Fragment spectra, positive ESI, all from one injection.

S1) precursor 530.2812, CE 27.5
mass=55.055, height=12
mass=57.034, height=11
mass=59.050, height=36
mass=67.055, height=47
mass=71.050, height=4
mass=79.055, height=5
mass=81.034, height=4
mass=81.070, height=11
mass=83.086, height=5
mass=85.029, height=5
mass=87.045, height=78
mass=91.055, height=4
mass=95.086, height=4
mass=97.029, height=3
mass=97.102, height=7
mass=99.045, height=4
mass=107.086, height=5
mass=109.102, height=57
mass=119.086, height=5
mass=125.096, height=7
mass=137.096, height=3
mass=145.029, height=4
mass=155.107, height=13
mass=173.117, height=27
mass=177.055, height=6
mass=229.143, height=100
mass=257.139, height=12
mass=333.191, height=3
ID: Likely formula C22H40O13 ([M+NH4]+, ion C22H44NO13+). Confidence 0.96.
Fragment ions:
55.055: C4H7+
57.034: C3H5O+
59.050: C3H7O+
67.055: C5H7+
71.050: C4H7O+
79.055: C6H7+
81.034: C5H5O+
81.070: C6H9+
83.086: C6H11+
85.029: C4H5O2+
87.045: C4H7O2+
91.055: C7H7+
95.086: C7H11+
97.102: C7H13+
107.086: C8H11+
109.102: C8H13+
119.086: C9H11+
125.096: C8H13O+
155.107: C9H15O2+
173.117: C9H17O3+
177.055: C10H9O3+
229.143: C12H21O4+
257.139: C13H21O5+

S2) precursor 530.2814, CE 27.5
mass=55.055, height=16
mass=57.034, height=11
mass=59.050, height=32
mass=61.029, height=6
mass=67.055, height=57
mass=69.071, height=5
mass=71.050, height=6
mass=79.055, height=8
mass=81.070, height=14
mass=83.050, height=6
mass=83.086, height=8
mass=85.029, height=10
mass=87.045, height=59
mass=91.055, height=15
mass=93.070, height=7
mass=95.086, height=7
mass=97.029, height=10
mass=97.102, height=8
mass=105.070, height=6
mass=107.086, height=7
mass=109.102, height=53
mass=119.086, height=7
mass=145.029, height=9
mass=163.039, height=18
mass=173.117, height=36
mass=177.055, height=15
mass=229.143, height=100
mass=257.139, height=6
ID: Likely formula C22H40O13 ([M+NH4]+, ion C22H44NO13+). Confidence 0.95.
Fragment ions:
55.055: C4H7+
57.034: C3H5O+
59.050: C3H7O+
61.029: C2H5O2+
67.055: C5H7+
69.071: C5H9+
71.050: C4H7O+
79.055: C6H7+
81.070: C6H9+
83.050: C5H7O+
83.086: C6H11+
85.029: C4H5O2+
87.045: C4H7O2+
91.055: C7H7+
93.070: C7H9+
95.086: C7H11+
97.029: C5H5O2+
97.102: C7H13+
105.070: C8H9+
107.086: C8H11+
109.102: C8H13+
119.086: C9H11+
145.029: C9H5O2+
163.039: C9H7O3+
173.117: C9H17O3+
177.055: C10H9O3+
229.143: C12H21O4+
257.139: C13H21O5+

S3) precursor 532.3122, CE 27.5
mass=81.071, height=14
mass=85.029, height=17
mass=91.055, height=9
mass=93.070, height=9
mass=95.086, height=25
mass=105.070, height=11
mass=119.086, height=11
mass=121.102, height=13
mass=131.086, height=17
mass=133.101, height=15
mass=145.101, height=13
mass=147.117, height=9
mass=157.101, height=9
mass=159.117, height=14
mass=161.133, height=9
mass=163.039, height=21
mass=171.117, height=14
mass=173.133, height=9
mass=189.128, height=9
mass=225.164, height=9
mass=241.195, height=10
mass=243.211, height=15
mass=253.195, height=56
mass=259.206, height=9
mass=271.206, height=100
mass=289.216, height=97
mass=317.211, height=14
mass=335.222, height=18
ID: Level 3: C26H42O10 | [M+NH4]+ | CC1(CCOC2OC(CO)C(O)C(O)C2O)CCC23OC2(C1)C(O)CC1C(C)(C(=O)O)CCCC13C or isomer. Class: Fatty Acyls.
Fragment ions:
81.071: C6H9+
85.029: C4H5O2+
93.070: C7H9+
95.086: C7H11+
105.070: C8H9+
119.086: C9H11+
121.102: C9H13+
131.086: C10H11+
133.101: C10H13+
145.101: C11H13+
147.117: C11H15+
157.101: C12H13+
159.117: C12H15+
161.133: C12H17+
171.117: C13H15+
173.133: C13H17+
225.164: C17H21+
243.211: C18H27+
253.195: C19H25+
271.206: C19H27O+
289.216: C19H29O2+

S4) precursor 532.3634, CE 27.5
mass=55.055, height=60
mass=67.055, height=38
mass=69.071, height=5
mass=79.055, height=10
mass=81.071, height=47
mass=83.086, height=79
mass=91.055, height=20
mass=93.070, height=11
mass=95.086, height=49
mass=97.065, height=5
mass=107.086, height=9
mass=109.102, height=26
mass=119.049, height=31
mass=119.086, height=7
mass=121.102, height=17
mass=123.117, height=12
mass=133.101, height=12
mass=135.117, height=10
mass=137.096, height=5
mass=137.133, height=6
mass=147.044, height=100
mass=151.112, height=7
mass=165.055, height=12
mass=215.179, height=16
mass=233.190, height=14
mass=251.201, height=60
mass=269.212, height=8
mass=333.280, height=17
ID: Likely formula C31H46O6 ([M+NH4]+, ion C31H50NO6+). Likely class: Fatty Acyls. Confidence 1.00.
Fragment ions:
55.055: C4H7+
67.055: C5H7+
69.071: C5H9+
79.055: C6H7+
81.071: C6H9+
83.086: C6H11+
91.055: C7H7+
93.070: C7H9+
95.086: C7H11+
97.065: C6H9O+
107.086: C8H11+
109.102: C8H13+
119.049: C8H7O+
119.086: C9H11+
121.102: C9H13+
123.117: C9H15+
133.101: C10H13+
135.117: C10H15+
137.096: C9H13O+
137.133: C10H17+
147.044: C9H7O2+
151.112: C10H15O+
165.055: C9H9O3+
215.179: C16H23+
233.190: C16H25O+
251.201: C16H27O2+
269.212: C16H29O3+
333.280: C22H37O2+

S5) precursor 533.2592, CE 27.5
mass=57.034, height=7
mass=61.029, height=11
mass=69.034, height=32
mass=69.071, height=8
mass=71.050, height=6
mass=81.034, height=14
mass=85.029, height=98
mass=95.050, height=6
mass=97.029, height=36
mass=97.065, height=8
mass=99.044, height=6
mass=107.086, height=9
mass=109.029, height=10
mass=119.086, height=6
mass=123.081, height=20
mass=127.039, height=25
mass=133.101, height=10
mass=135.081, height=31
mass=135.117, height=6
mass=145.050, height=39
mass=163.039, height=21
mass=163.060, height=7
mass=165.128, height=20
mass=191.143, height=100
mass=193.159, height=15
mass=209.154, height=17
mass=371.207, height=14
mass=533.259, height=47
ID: Ion formula C25H41O12+; adduct and structure open. Confidence 0.98.
Fragment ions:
57.034: C3H5O+
61.029: C2H5O2+
69.034: C4H5O+
69.071: C5H9+
71.050: C4H7O+
81.034: C5H5O+
85.029: C4H5O2+
95.050: C6H7O+
97.029: C5H5O2+
97.065: C6H9O+
99.044: C5H7O2+
107.086: C8H11+
109.029: C6H5O2+
119.086: C9H11+
123.081: C8H11O+
127.039: C6H7O3+
133.101: C10H13+
135.081: C9H11O+
135.117: C10H15+
145.050: C6H9O4+
163.039: C9H7O3+
163.060: C6H11O5+
165.128: C11H17O+
191.143: C13H19O+
193.159: C13H21O+
209.154: C13H21O2+
371.207: C19H31O7+
533.259: C25H41O12+ precursor

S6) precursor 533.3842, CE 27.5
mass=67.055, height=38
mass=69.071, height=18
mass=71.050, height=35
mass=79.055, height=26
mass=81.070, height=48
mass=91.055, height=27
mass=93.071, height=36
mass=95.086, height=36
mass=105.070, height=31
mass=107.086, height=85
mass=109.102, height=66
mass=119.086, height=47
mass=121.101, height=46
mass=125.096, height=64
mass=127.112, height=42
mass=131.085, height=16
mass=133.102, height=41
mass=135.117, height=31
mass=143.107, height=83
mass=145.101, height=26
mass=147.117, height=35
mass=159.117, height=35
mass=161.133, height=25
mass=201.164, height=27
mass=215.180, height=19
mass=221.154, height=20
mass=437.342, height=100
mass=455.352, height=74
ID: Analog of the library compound (CC(=O)OC(C)(C)C1CCC(C)(C2CCC3(C)C2CCC2C4(C)CCC(=O)C(C)(C)C4CCC23C)O1); mass difference +31.9898, +O2. Ion C32H53O6+, neutral C32H52O6. The scaffold is a hypothesis.
Fragment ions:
67.055: C5H7+
69.071: C5H9+
71.050: C4H7O+
81.070: C6H9+
91.055: C7H7+
93.071: C7H9+
95.086: C7H11+
105.070: C8H9+
107.086: C8H11+
109.102: C8H13+
119.086: C9H11+
121.101: C9H13+
125.096: C8H13O+
127.112: C8H15O+
133.102: C10H13+
135.117: C10H15+
143.107: C8H15O2+
145.101: C11H13+
147.117: C11H15+
159.117: C12H15+
161.133: C12H17+
201.164: C15H21+
215.180: C16H23+
221.154: C14H21O2+
455.352: C30H47O3+ (loss of C2H6O3)

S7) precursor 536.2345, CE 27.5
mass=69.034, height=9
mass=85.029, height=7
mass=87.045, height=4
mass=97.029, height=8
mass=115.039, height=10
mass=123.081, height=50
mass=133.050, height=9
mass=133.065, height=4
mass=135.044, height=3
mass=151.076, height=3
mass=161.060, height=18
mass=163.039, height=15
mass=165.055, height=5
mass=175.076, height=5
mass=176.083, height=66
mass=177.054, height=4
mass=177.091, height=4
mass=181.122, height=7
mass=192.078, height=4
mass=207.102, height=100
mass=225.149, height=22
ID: Likely formula C23H34O13 ([M+NH4]+, ion C23H38NO13+). Likely class: Fatty Acyls. Confidence 0.98.
Chance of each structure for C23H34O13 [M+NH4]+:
15% COc1cc(C=CCOC2OC(COC3OCC(O)(CO)C3O)C(O)C(O)C2O)cc(OC)c1OC (in silico)
85% something else
Fragment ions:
69.034: C4H5O+
85.029: C4H5O2+
87.045: C4H7O2+
97.029: C5H5O2+
115.039: C5H7O3+
123.081: C8H11O+
133.050: C5H9O4+
133.065: C9H9O+
161.060: C10H9O2+
163.039: C9H7O3+
165.055: C9H9O3+
175.076: C11H11O2+
176.083: C11H12O2+•
177.091: C11H13O2+
181.122: C11H17O2+
207.102: C12H15O3+
225.149: C13H21O3+

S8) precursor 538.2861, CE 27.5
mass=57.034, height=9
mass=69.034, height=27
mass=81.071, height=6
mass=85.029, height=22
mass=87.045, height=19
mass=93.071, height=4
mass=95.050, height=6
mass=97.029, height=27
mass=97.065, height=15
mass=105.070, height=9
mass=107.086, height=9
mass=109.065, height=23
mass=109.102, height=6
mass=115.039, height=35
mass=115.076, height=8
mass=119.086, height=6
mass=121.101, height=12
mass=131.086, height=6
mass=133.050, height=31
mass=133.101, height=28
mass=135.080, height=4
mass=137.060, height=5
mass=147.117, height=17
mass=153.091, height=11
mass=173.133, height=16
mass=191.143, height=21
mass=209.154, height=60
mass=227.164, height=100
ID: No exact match. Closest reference: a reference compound, CC1CCC2(O1)C(C)(C)CC(OC1OC(COC3OCC(O)(CO)C3O)C(O)C(O)C1O)CC2(C)O ([M+NH4]+ 540.3015), shifted by -2.0157 (-H2). That gives C24H40O12 ([M+NH4]+). The link is tentative.
Fragment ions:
57.034: C3H5O+
69.034: C4H5O+
81.071: C6H9+
85.029: C4H5O2+
87.045: C4H7O2+
93.071: C7H9+
95.050: C6H7O+
97.029: C5H5O2+
97.065: C6H9O+
105.070: C8H9+
107.086: C8H11+
109.102: C8H13+
115.039: C5H7O3+
119.086: C9H11+
121.101: C9H13+
131.086: C10H11+
133.050: C5H9O4+
133.101: C10H13+
135.080: C9H11O+
153.091: C9H13O2+
173.133: C13H17+
191.143: C13H19O+
209.154: C13H21O2+
227.164: C13H23O3+

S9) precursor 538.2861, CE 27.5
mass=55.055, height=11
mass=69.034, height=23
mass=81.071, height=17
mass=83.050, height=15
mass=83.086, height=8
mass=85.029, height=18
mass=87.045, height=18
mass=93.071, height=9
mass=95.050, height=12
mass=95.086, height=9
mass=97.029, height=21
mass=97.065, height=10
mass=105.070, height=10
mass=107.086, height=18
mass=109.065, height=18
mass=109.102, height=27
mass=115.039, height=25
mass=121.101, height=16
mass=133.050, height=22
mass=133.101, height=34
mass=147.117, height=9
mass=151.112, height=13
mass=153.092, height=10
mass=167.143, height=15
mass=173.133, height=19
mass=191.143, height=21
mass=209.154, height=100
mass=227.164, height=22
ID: Ion formula C24H44NO12+; adduct and structure open. Confidence 0.92.
Fragment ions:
55.055: C4H7+
69.034: C4H5O+
81.071: C6H9+
83.050: C5H7O+
83.086: C6H11+
85.029: C4H5O2+
87.045: C4H7O2+
93.071: C7H9+
95.050: C6H7O+
95.086: C7H11+
97.029: C5H5O2+
97.065: C6H9O+
105.070: C8H9+
107.086: C8H11+
109.065: C7H9O+
109.102: C8H13+
115.039: C5H7O3+
121.101: C9H13+
133.050: C5H9O4+
133.101: C10H13+
147.117: C11H15+
151.112: C10H15O+
153.092: C9H13O2+
167.143: C11H19O+
173.133: C13H17+
191.143: C13H19O+
209.154: C13H21O2+
227.164: C13H23O3+

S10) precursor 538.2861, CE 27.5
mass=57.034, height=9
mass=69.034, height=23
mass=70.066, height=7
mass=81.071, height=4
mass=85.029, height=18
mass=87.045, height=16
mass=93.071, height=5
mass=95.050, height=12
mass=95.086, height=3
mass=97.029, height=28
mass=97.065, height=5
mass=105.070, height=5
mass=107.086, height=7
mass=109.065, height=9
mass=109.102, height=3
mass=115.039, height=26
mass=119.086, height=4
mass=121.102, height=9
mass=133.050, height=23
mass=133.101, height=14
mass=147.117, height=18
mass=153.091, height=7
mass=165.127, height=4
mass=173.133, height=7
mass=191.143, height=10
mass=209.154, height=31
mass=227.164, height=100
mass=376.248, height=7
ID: Ion formula C24H44NO12+; adduct and structure open. Confidence 0.99.
Fragment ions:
57.034: C3H5O+
69.034: C4H5O+
81.071: C6H9+
85.029: C4H5O2+
87.045: C4H7O2+
93.071: C7H9+
95.050: C6H7O+
97.029: C5H5O2+
97.065: C6H9O+
105.070: C8H9+
107.086: C8H11+
109.065: C7H9O+
115.039: C5H7O3+
121.102: C9H13+
133.050: C5H9O4+
133.101: C10H13+
147.117: C11H15+
153.091: C9H13O2+
165.127: C11H17O+
173.133: C13H17+
191.143: C13H19O+
209.154: C13H21O2+
227.164: C13H23O3+
376.248: C22H34NO4+

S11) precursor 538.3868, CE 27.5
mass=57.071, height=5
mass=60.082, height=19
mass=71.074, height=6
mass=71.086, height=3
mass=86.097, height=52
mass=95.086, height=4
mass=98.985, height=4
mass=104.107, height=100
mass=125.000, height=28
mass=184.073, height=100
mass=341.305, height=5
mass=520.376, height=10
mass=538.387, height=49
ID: Lipid: LPC 19:0 (C27H56NO7P, [M+H]+).
Fragment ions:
57.071: C4H9+
60.082: C3H10N+
86.097: C5H12N+
104.107: C5H14NO+
125.000: C2H6O4P+
184.073: C5H15NO4P+
341.305: C21H41O3+
520.376: C27H55NO6P+ (loss of H2O)
538.387: C27H57NO7P+ precursor

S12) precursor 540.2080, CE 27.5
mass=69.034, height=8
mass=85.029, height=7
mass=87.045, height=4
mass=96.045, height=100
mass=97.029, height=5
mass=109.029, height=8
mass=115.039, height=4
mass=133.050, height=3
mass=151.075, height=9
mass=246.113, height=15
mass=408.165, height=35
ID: Ion formula C25H34NO12+; adduct and structure open. Confidence 0.97.
Fragment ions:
69.034: C4H5O+
85.029: C4H5O2+
96.045: C5H6NO+
97.029: C5H5O2+
109.029: C6H5O2+
151.075: C9H11O2+
246.113: C14H16NO3+
408.165: C20H26NO8+

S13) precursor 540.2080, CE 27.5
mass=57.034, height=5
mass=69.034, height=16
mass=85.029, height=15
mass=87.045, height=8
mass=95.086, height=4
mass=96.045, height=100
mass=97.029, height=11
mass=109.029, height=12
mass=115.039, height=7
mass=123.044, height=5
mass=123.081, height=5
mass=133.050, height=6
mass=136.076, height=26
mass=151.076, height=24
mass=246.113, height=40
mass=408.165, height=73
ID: Likely formula C25H33NO12 ([M+H]+, ion C25H34NO12+). Confidence 0.90.
Fragment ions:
57.034: C3H5O+
69.034: C4H5O+
85.029: C4H5O2+
87.045: C4H7O2+
95.086: C7H11+
96.045: C5H6NO+
97.029: C5H5O2+
109.029: C6H5O2+
115.039: C5H7O3+
123.044: C7H7O2+
123.081: C8H11O+
133.050: C5H9O4+
136.076: C8H10NO+
151.076: C9H11O2+
246.113: C14H16NO3+
408.165: C20H26NO8+

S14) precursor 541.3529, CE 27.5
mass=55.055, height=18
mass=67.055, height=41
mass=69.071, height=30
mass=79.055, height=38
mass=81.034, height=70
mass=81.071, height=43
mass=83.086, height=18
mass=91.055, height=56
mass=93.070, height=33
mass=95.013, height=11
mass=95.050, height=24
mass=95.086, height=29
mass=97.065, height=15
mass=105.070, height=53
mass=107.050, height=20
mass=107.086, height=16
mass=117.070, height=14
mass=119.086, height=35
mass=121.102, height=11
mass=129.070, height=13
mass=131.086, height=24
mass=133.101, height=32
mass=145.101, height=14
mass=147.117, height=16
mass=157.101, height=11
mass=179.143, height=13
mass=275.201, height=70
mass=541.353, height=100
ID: Ion formula C33H49O6+; adduct and structure open. Confidence 0.97.
Fragment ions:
55.055: C4H7+
67.055: C5H7+
69.071: C5H9+
79.055: C6H7+
81.034: C5H5O+
81.071: C6H9+
83.086: C6H11+
91.055: C7H7+
93.070: C7H9+
95.013: C5H3O2+
95.050: C6H7O+
95.086: C7H11+
97.065: C6H9O+
105.070: C8H9+
107.050: C7H7O+
107.086: C8H11+
117.070: C9H9+
119.086: C9H11+
121.102: C9H13+
129.070: C10H9+
131.086: C10H11+
133.101: C10H13+
145.101: C11H13+
147.117: C11H15+
157.101: C12H13+
179.143: C12H19O+
275.201: C18H27O2+
541.353: C33H49O6+ precursor

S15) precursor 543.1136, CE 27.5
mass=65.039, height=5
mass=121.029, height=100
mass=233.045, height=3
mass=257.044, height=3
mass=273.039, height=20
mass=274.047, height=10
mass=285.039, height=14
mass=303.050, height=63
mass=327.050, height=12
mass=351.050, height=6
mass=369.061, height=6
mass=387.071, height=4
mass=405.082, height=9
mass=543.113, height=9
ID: Ion formula C26H23O13+; adduct and structure open. Likely class: Benzopyrans. Confidence 1.00.
Fragment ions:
65.039: C5H5+
121.029: C7H5O2+
273.039: C14H9O6+
285.039: C15H9O6+
303.050: C15H11O7+
327.050: C17H11O7+
351.050: C19H11O7+
369.061: C19H13O8+
405.082: C19H17O10+
543.113: C26H23O13+ precursor

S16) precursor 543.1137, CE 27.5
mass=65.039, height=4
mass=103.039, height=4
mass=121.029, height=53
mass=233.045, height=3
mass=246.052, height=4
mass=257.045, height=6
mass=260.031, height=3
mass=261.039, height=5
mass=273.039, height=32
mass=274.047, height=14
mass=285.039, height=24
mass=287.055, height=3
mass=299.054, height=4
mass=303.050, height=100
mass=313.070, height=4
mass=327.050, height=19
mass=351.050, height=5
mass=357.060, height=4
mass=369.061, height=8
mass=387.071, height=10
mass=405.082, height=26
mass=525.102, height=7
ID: Ion formula C26H23O13+; adduct and structure open. Likely class: Benzopyrans. Confidence 1.00.
Fragment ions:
121.029: C7H5O2+
257.045: C14H9O5+
261.039: C13H9O6+
273.039: C14H9O6+
274.047: C14H10O6+•
285.039: C15H9O6+
303.050: C15H11O7+
327.050: C17H11O7+
351.050: C19H11O7+
369.061: C19H13O8+
387.071: C19H15O9+
405.082: C19H17O10+
525.102: C26H21O12+ (loss of H2O)

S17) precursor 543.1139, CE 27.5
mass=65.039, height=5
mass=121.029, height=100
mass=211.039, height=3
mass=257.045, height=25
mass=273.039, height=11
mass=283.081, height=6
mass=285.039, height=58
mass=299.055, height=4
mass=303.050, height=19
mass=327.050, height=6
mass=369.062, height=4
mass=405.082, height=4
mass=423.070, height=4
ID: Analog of 3-[2-O-(4-Hydroxybenzoyl)-beta-D-glucopyranosyl]-2,4,4',6-tetrahydroxybenzophenone (O=C(OC1C(c2c(O)cc(O)c(C(=O)c3ccc(O)cc3)c2O)OC(CO)C(O)C1O)c1ccc(O)cc1); mass difference +13.9793, +O -H2. Ion C26H23O13+, neutral C26H22O13. Probably CH2 oxidized to a carbonyl; the site is not known. The formula is firmer than the structure.
Fragment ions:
65.039: C5H5+
121.029: C7H5O2+
211.039: C13H7O3+
273.039: C14H9O6+
283.081: C13H15O7+
285.039: C15H9O6+
303.050: C15H11O7+
327.050: C17H11O7+
369.062: C19H13O8+
405.082: C19H17O10+

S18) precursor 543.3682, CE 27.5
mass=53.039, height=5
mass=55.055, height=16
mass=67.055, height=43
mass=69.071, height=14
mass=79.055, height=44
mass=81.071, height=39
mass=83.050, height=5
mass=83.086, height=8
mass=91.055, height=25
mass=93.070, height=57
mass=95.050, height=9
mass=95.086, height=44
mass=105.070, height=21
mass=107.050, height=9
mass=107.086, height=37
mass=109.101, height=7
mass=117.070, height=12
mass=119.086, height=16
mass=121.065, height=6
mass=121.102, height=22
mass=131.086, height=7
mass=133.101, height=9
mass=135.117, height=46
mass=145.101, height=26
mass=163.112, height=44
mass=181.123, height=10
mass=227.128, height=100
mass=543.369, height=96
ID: Ion formula C33H51O6+; adduct and structure open. Confidence 0.94.
Fragment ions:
53.039: C4H5+
55.055: C4H7+
67.055: C5H7+
69.071: C5H9+
79.055: C6H7+
81.071: C6H9+
83.050: C5H7O+
83.086: C6H11+
91.055: C7H7+
93.070: C7H9+
95.050: C6H7O+
95.086: C7H11+
105.070: C8H9+
107.050: C7H7O+
107.086: C8H11+
109.101: C8H13+
117.070: C9H9+
119.086: C9H11+
121.065: C8H9O+
121.102: C9H13+
131.086: C10H11+
133.101: C10H13+
135.117: C10H15+
145.101: C11H13+
163.112: C11H15O+
181.123: C11H17O2+
227.128: C12H19O4+
543.369: C33H51O6+ precursor

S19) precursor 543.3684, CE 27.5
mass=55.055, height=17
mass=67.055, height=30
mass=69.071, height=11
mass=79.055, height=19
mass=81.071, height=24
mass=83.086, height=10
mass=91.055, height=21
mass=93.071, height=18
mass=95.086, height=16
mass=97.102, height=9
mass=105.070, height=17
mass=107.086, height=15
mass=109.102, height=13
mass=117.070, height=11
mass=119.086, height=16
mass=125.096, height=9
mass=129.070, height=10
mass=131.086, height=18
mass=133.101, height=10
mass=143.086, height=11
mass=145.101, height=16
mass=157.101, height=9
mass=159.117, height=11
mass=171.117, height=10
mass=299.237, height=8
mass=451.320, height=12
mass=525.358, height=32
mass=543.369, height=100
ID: Ion formula C33H51O6+; adduct and structure open. Confidence 0.98.
Fragment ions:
55.055: C4H7+
67.055: C5H7+
69.071: C5H9+
79.055: C6H7+
81.071: C6H9+
83.086: C6H11+
91.055: C7H7+
93.071: C7H9+
95.086: C7H11+
97.102: C7H13+
105.070: C8H9+
107.086: C8H11+
109.102: C8H13+
117.070: C9H9+
119.086: C9H11+
125.096: C8H13O+
129.070: C10H9+
131.086: C10H11+
133.101: C10H13+
143.086: C11H11+
145.101: C11H13+
157.101: C12H13+
159.117: C12H15+
171.117: C13H15+
299.237: C21H31O+
525.358: C33H49O5+ (loss of H2O)
543.369: C33H51O6+ precursor

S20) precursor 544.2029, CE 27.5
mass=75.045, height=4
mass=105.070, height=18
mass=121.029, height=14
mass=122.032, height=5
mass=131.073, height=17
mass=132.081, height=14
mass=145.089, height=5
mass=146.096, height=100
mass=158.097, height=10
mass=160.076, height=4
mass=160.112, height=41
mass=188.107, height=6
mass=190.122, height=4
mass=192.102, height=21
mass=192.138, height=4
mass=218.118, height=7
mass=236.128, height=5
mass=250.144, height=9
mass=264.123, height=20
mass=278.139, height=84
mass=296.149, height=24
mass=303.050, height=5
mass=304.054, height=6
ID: Best ion formula, uncertain: C24H34NO13+. Confidence 0.59.
Fragment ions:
105.070: C8H9+
121.029: C7H5O2+
131.073: C9H9N+•
132.081: C9H10N+
146.096: C10H12N+
158.097: C11H12N+
160.076: C10H10NO+
160.112: C11H14N+
188.107: C12H14NO+
190.122: C12H16NO+
192.102: C11H14NO2+
218.118: C13H16NO2+
236.128: C13H18NO3+
250.144: C14H20NO3+
264.123: C14H18NO4+
278.139: C15H20NO4+
296.149: C15H22NO5+

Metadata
Species named by the depositors: Coffea arabica
MS platform: Q Exactive
Project: Reference metabolome of Coffea arabica, several tissues, redundant spectra removed
